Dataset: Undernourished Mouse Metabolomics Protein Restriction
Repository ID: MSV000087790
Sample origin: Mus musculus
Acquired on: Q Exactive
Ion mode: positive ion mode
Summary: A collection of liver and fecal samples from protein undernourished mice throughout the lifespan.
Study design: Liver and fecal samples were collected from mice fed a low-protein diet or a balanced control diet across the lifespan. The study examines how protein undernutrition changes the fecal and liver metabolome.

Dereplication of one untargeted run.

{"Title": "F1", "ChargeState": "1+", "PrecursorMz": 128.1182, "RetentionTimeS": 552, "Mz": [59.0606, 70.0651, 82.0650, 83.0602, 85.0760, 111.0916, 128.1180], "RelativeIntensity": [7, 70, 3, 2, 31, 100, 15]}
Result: Ion formula C6H14N3+; adduct and structure open.
Chance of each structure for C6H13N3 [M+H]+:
  2-(2-methyl-4,5-dihydroimidazol-1-yl)ethanamine, CC1=NCCN1CCN (10%)
  other (90%)
Peak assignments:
  128.1180 = C6H14N3+ precursor
  111.0916 = C6H11N2+ (NH3 lost)
  85.0760 = C4H9N2+ (C2H5N lost)
  70.0651 = C4H8N+ (C2H6N2 lost)
  59.0606 = C2H7N2+ (C4H7N lost)

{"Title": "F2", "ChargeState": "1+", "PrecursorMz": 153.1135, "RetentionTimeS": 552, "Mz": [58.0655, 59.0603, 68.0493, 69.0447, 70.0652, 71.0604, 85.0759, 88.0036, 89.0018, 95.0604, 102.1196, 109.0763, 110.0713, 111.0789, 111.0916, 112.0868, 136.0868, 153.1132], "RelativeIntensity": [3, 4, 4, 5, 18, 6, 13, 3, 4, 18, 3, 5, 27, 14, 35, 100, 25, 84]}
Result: Ion formula C7H13N4+; adduct and structure open.
Peak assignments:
  153.1132 = C7H13N4+ precursor
  136.0868 = C7H10N3+ (NH3 lost)
  112.0868 = C5H10N3+ (C2H3N lost)
  111.0916 = C6H11N2+ (CH2N2 lost)
  110.0713 = C5H8N3+ (C2H5N lost)
  109.0763 = C6H9N2+ (CH4N2 lost)
  95.0604 = C5H7N2+ (C2H6N2 lost)
  85.0759 = C4H9N2+ (C3H4N2 lost)
  71.0604 = C3H7N2+ (C4H6N2 lost)
  70.0652 = C4H8N+ (C3H5N3 lost)
  69.0447 = C3H5N2+ (C4H8N2 lost)

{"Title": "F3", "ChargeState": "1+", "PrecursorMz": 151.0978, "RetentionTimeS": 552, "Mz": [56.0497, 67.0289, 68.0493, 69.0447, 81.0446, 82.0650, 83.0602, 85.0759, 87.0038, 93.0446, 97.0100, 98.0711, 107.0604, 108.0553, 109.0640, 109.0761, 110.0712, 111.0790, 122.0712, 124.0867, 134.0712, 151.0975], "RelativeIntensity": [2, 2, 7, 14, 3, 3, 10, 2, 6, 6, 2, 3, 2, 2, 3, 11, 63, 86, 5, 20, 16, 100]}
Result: Ion formula C7H11N4+; adduct and structure open.
Peak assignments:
  151.0975 = C7H11N4+ precursor
  134.0712 = C7H8N3+ (NH3 lost)
  124.0867 = C6H10N3+ (HCN lost)
  122.0712 = C6H8N3+ (CH3N lost)
  110.0712 = C5H8N3+ (C2H3N lost)
  109.0761 = C6H9N2+ (CH2N2 lost)
  93.0446 = C5H5N2+ (C2H6N2 lost)
  83.0602 = C4H7N2+ (C3H4N2 lost)
  69.0447 = C3H5N2+ (C4H6N2 lost)
  68.0493 = C4H6N+ (C3H5N3 lost)

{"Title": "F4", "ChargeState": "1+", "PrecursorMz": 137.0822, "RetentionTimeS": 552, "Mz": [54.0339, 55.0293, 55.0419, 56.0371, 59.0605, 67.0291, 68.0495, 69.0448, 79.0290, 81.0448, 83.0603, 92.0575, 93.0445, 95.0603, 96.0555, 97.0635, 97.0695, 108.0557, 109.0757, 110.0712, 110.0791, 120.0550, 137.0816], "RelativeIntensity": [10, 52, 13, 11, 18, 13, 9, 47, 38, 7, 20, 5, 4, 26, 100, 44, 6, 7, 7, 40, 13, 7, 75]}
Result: Ion formula C6H9N4+; adduct and structure open.
Peak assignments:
  137.0816 = C6H9N4+ precursor
  120.0550 = C6H6N3+ (NH3 lost)
  110.0712 = C5H8N3+ (HCN lost)
  108.0557 = C5H6N3+ (CH3N lost)
  96.0555 = C4H6N3+ (C2H3N lost)
  95.0603 = C5H7N2+ (CH2N2 lost)
  93.0445 = C5H5N2+ (CH4N2 lost)
  83.0603 = C4H7N2+ (C2H2N2 lost)
  81.0448 = C4H5N2+ (C2H4N2 lost)
  79.0290 = C4H3N2+ (C2H6N2 lost)
  69.0448 = C3H5N2+ (C3H4N2 lost)
  68.0495 = C4H6N+ (C2H3N3 lost)
  67.0291 = C3H3N2+ (C3H6N2 lost)
  59.0605 = C2H7N2+ (C4H2N2 lost)
  55.0293 = C2H3N2+ (C4H6N2 lost)
  54.0339 = C3H4N+ (C3H5N3 lost)

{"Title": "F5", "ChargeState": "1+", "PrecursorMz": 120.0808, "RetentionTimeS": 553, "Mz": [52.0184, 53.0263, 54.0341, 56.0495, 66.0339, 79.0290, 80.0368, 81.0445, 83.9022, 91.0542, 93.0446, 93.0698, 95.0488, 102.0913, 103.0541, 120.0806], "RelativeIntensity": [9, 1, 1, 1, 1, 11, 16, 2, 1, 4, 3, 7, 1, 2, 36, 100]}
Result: Ion formula C8H10N+; adduct and structure open.
Peak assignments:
  120.0806 = C8H10N+ precursor
  103.0541 = C8H7+ (NH3 lost)
  93.0698 = C7H9+ (HCN lost)
  91.0542 = C7H7+ (CH3N lost)
  52.0184 = C3H2N+ (C5H8 lost)
